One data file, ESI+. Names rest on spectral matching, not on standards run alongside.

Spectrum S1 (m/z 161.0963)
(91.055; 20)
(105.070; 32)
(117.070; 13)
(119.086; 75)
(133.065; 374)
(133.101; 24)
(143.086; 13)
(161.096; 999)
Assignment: Composition C11H13O+; not identified further. It comes off at 25.5 min.
Peaks:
- m/z 91.055 C7H7+
- m/z 105.070 C8H9+
- m/z 119.086 C9H11+
- m/z 133.065 C9H9O+
- m/z 133.101 C10H13+
- m/z 161.096 C11H13O+ (precursor)

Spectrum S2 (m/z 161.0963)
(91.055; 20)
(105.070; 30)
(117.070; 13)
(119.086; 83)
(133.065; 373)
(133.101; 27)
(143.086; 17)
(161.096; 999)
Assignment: Composition C11H13O+; not identified further. It comes off at 26.1 min.
Peaks:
- m/z 91.055 C7H7+
- m/z 105.070 C8H9+
- m/z 119.086 C9H11+
- m/z 133.065 C9H9O+
- m/z 133.101 C10H13+
- m/z 143.086 C11H11+
- m/z 161.096 C11H13O+ (precursor)

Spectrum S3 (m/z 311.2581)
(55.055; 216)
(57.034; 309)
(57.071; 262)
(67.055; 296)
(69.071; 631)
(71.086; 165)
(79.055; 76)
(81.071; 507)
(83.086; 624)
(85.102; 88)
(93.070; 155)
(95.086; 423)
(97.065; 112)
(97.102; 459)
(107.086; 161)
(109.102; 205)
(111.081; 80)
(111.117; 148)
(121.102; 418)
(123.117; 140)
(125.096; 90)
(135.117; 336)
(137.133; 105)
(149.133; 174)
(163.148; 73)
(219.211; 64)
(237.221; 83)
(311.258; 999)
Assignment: Composition C19H35O3+; not identified further. Possibly formed in the source. It comes off at 25.0 min.
Peaks:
- m/z 55.055 C4H7+
- m/z 57.034 C3H5O+
- m/z 57.071 C4H9+
- m/z 67.055 C5H7+
- m/z 69.071 C5H9+
- m/z 71.086 C5H11+
- m/z 79.055 C6H7+
- m/z 81.071 C6H9+
- m/z 83.086 C6H11+
- m/z 85.102 C6H13+
- m/z 93.070 C7H9+
- m/z 95.086 C7H11+
- m/z 97.065 C6H9O+
- m/z 97.102 C7H13+
- m/z 107.086 C8H11+
- m/z 109.102 C8H13+
- m/z 111.081 C7H11O+
- m/z 111.117 C8H15+
- m/z 121.102 C9H13+
- m/z 123.117 C9H15+
- m/z 125.096 C8H13O+
- m/z 135.117 C10H15+
- m/z 137.133 C10H17+
- m/z 149.133 C11H17+
- m/z 163.148 C12H19+
- m/z 219.211 C16H27+
- m/z 237.221 C16H29O+
- m/z 311.258 C19H35O3+ (precursor)

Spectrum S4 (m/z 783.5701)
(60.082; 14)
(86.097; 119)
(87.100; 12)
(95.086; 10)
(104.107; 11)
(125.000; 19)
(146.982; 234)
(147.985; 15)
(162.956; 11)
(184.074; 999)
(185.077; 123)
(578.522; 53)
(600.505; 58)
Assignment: No confident match or formula. It comes off at 23.6 min.

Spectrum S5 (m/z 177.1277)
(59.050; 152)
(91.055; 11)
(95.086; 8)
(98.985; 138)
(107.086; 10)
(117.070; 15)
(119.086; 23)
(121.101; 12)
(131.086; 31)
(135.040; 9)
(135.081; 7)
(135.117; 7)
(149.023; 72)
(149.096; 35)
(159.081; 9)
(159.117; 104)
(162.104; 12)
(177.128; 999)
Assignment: Composition C12H17O+; not identified further. It comes off at 25.9 min.
Peaks:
- m/z 59.050 C3H7O+
- m/z 91.055 C7H7+
- m/z 95.086 C7H11+
- m/z 107.086 C8H11+
- m/z 117.070 C9H9+
- m/z 119.086 C9H11+
- m/z 121.101 C9H13+
- m/z 131.086 C10H11+
- m/z 135.081 C9H11O+
- m/z 135.117 C10H15+
- m/z 149.096 C10H13O+
- m/z 159.117 C12H15+
- m/z 177.128 C12H17O+ (precursor)

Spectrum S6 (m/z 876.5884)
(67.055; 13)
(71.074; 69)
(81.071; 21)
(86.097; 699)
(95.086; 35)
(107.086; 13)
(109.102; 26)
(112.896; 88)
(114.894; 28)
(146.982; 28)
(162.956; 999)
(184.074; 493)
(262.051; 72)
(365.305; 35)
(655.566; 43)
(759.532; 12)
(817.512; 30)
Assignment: Not annotated. It comes off at 24.5 min.

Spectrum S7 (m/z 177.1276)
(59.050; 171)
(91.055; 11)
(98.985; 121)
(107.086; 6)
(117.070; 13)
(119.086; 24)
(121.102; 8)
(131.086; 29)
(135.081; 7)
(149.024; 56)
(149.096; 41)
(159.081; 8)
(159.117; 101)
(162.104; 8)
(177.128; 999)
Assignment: Composition C12H17O+; not identified further. It comes off at 23.6 min.
Peaks:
- m/z 59.050 C3H7O+
- m/z 91.055 C7H7+
- m/z 117.070 C9H9+
- m/z 119.086 C9H11+
- m/z 121.102 C9H13+
- m/z 131.086 C10H11+
- m/z 135.081 C9H11O+
- m/z 149.096 C10H13O+
- m/z 159.117 C12H15+
- m/z 177.128 C12H17O+ (precursor)

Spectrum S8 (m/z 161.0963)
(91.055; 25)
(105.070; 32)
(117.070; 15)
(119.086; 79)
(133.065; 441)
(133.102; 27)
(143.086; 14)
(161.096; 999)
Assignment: Composition C11H13O+; not identified further. It comes off at 23.9 min.
Peaks:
- m/z 91.055 C7H7+
- m/z 105.070 C8H9+
- m/z 119.086 C9H11+
- m/z 133.065 C9H9O+
- m/z 133.102 C10H13+
- m/z 161.096 C11H13O+ (precursor)

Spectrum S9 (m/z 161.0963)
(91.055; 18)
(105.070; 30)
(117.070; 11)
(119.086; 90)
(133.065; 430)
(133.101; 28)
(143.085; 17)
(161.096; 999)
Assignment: Composition C11H13O+; not identified further. It comes off at 24.4 min.
Peaks:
- m/z 91.055 C7H7+
- m/z 105.070 C8H9+
- m/z 119.086 C9H11+
- m/z 133.065 C9H9O+
- m/z 133.101 C10H13+
- m/z 161.096 C11H13O+ (precursor)

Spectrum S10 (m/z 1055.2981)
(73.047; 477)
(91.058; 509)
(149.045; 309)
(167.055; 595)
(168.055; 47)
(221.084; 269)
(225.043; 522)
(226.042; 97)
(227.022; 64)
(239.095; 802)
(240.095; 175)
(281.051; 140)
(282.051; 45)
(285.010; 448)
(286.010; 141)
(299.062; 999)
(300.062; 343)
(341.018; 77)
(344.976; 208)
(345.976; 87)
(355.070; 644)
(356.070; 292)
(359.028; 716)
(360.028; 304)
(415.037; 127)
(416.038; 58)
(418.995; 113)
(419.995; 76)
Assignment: Unknown. It comes off at 25.9 min.

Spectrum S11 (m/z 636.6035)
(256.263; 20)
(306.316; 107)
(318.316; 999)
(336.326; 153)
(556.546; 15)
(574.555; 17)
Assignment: Unknown. It comes off at 24.7 min.

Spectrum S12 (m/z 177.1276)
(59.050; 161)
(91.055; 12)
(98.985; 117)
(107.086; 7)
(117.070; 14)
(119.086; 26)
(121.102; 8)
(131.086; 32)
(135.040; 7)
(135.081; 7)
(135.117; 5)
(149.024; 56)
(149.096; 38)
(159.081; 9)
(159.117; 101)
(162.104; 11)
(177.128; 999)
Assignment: Composition C12H17O+; not identified further. It comes off at 24.3 min.
Peaks:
- m/z 59.050 C3H7O+
- m/z 91.055 C7H7+
- m/z 107.086 C8H11+
- m/z 117.070 C9H9+
- m/z 119.086 C9H11+
- m/z 121.102 C9H13+
- m/z 131.086 C10H11+
- m/z 135.081 C9H11O+
- m/z 149.096 C10H13O+
- m/z 159.117 C12H15+
- m/z 177.128 C12H17O+ (precursor)

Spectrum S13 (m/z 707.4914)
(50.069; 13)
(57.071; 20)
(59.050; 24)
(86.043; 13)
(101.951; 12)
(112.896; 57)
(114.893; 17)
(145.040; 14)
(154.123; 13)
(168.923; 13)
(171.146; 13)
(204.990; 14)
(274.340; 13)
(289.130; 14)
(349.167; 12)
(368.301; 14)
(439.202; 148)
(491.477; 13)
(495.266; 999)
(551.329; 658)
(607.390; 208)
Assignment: Unassigned. It comes off at 23.9 min.

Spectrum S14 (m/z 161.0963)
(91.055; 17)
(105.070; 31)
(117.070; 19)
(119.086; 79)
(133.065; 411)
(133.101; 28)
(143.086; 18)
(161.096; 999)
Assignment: Composition C11H13O+; not identified further. It comes off at 25.0 min.
Peaks:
- m/z 91.055 C7H7+
- m/z 105.070 C8H9+
- m/z 117.070 C9H9+
- m/z 119.086 C9H11+
- m/z 133.065 C9H9O+
- m/z 133.101 C10H13+
- m/z 143.086 C11H11+
- m/z 161.096 C11H13O+ (precursor)

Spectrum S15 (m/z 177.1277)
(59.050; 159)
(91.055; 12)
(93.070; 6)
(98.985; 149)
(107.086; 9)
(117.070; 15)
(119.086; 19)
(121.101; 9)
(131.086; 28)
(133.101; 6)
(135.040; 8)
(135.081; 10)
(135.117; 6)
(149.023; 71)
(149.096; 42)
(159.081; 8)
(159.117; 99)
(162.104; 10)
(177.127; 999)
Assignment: Composition C12H17O+; not identified further. It comes off at 25.4 min.
Peaks:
- m/z 59.050 C3H7O+
- m/z 91.055 C7H7+
- m/z 107.086 C8H11+
- m/z 117.070 C9H9+
- m/z 119.086 C9H11+
- m/z 121.101 C9H13+
- m/z 131.086 C10H11+
- m/z 135.081 C9H11O+
- m/z 149.096 C10H13O+
- m/z 159.117 C12H15+
- m/z 177.127 C12H17O+ (precursor)

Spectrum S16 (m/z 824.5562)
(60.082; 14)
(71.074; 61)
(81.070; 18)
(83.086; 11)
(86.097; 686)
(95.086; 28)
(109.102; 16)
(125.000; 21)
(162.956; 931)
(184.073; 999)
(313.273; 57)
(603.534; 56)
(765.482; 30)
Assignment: No confident match or formula. It comes off at 24.0 min.

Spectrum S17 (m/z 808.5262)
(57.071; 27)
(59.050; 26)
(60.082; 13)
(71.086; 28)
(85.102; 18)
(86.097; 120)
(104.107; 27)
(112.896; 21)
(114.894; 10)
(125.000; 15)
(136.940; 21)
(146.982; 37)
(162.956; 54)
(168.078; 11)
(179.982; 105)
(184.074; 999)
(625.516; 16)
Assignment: Unknown. It comes off at 24.4 min.

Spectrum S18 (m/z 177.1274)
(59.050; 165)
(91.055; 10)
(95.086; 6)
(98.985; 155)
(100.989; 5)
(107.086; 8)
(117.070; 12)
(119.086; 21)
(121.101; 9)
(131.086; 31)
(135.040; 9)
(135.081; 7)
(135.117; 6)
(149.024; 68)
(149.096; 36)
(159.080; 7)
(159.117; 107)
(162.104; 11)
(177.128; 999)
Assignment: Composition C12H17O+; not identified further. It comes off at 24.8 min.
Peaks:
- m/z 59.050 C3H7O+
- m/z 91.055 C7H7+
- m/z 107.086 C8H11+
- m/z 117.070 C9H9+
- m/z 119.086 C9H11+
- m/z 121.101 C9H13+
- m/z 131.086 C10H11+
- m/z 135.081 C9H11O+
- m/z 149.096 C10H13O+
- m/z 159.117 C12H15+
- m/z 177.128 C12H17O+ (precursor)

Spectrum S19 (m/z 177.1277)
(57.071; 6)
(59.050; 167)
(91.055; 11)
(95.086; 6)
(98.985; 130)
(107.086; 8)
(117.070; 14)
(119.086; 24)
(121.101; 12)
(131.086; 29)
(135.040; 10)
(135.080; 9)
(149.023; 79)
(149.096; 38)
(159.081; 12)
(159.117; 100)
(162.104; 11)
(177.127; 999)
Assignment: Composition C12H17O+; not identified further. It comes off at 26.5 min.
Peaks:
- m/z 59.050 C3H7O+
- m/z 91.055 C7H7+
- m/z 107.086 C8H11+
- m/z 117.070 C9H9+
- m/z 119.086 C9H11+
- m/z 121.101 C9H13+
- m/z 131.086 C10H11+
- m/z 135.080 C9H11O+
- m/z 149.096 C10H13O+
- m/z 159.117 C12H15+
- m/z 177.127 C12H17O+ (precursor)

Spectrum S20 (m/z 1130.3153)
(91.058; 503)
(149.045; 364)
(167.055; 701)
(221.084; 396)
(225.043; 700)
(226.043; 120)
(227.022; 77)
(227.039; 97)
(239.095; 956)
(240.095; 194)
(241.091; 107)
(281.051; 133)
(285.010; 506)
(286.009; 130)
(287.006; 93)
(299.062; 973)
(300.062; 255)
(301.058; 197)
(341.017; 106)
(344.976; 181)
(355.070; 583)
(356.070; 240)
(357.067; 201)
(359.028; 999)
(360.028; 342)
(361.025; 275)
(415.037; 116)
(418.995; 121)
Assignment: No annotation. It comes off at 26.0 min.

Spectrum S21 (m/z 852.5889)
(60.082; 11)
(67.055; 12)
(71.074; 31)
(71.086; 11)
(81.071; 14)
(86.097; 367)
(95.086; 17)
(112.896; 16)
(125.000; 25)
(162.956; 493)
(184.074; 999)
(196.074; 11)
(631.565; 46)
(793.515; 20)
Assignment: No annotation. It comes off at 24.8 min.

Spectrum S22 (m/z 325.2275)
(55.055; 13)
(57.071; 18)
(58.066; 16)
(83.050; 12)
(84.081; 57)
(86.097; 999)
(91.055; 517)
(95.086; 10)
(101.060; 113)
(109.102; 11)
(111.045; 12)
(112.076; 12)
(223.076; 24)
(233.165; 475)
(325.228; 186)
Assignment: Denatonium, C21H29N2O, [M]+, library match (level 2). SMILES CC[N+](CC)(CC(=O)Nc1c(C)cccc1C)Cc1ccccc1. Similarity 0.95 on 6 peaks. It comes off at 26.0 min.
Peaks:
- m/z 58.066 C3H8N+
- m/z 84.081 C5H10N+
- m/z 86.097 C5H12N+
- m/z 91.055 C7H7+ benzyl/tropylium
- m/z 112.076 C6H10NO+
- m/z 233.165 C14H21N2O+
- m/z 325.228 C21H29N2O+ (precursor)

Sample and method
Study organism: Bathymodiolus antarcticus|1684310
Acquired on: Q Exactive
Study design: Spatial metabolomics of deep-sea mussel gill tissue hosting intracellular symbiotic bacteria. The UPLC-MS/MS assay profiles gill filament extracts from several Bathymodiolus and related mussel species, alongside blanks.
Preparation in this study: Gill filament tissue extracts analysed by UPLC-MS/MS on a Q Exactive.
Material: gill filament
Data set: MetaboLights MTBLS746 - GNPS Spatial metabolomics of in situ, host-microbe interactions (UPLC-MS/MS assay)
Keywords: GNPS Metabolomics MetaboLights
